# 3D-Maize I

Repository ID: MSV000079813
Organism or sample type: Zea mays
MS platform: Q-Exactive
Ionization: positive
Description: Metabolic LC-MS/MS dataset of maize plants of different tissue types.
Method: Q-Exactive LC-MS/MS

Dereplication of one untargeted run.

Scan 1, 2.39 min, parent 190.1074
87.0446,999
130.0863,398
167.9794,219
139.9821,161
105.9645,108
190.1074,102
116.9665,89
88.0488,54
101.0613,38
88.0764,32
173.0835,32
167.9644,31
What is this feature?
Ion formula C8H16NO4+; adduct and structure open. Class: Carboxylic acids and derivatives.
Peaks: 87.0446 = C4H7O2+ loss of C4H9NO2; 130.0863 = C6H12NO2+ loss of C2H4O2; 190.1074 = C8H16NO4+ (precursor)

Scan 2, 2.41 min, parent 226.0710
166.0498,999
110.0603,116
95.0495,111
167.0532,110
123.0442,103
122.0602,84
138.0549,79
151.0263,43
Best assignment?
Ion formula C10H12NO5+; adduct and structure open.
Peaks: 95.0495 = C6H7O+ loss of C4H5NO4; 110.0603 = C6H8NO+ loss of C4H4O4; 122.0602 = C7H8NO+ loss of C3H4O4; 123.0442 = C7H7O2+ loss of C3H5NO3; 138.0549 = C7H8NO2+ loss of C3H4O3; 166.0498 = C8H8NO3+ loss of C2H4O2

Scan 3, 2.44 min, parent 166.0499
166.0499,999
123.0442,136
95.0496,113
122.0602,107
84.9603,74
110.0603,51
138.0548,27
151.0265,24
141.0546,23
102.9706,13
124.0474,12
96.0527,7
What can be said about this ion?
Ion formula C8H8NO3+; adduct and structure open. Class: Benzoxazoles. May be an in-source fragment.
Peaks: 95.0496 = C6H7O+ loss of C2HNO2; 110.0603 = C6H8NO+ loss of C2O2; 122.0602 = C7H8NO+ loss of CO2; 123.0442 = C7H7O2+ loss of HNCO; 138.0548 = C7H8NO2+ loss of CO; 151.0265 = C7H5NO3+•; 166.0499 = C8H8NO3+ (precursor)

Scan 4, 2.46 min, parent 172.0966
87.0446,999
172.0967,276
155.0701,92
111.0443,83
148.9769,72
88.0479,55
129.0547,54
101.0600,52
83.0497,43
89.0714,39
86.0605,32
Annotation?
Ion formula C8H14NO3+; adduct and structure open. May be an in-source fragment.
Peaks: 83.0497 = C5H7O+ loss of C3H7NO2; 87.0446 = C4H7O2+ loss of C4H7NO; 101.0600 = C5H9O2+ loss of C3H5NO; 111.0443 = C6H7O2+ loss of C2H7NO; 129.0547 = C6H9O3+ loss of C2H5N; 155.0701 = C8H11O3+ loss of NH3; 172.0967 = C8H14NO3+ (precursor)

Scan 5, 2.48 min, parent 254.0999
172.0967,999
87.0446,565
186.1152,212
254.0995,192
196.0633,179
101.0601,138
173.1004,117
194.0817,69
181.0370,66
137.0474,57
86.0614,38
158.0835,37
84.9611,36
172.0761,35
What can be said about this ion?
Ion C10H17NNaO5+, likely [M+Na]+ of C10H17NO5; structure open. Class: Carboxylic acids and derivatives. This ion alone may not settle the call.
Peaks: 87.0446 = C4H7O2+ loss of C6H10NNaO3; 101.0601 = C5H9O2+ loss of C5H8NNaO3; 172.0967 = C8H14NO3+ loss of C2H3NaO2; 194.0817 = C10H12NO3+ loss of H5NaO2; 254.0995 = C10H17NNaO5+ (precursor)
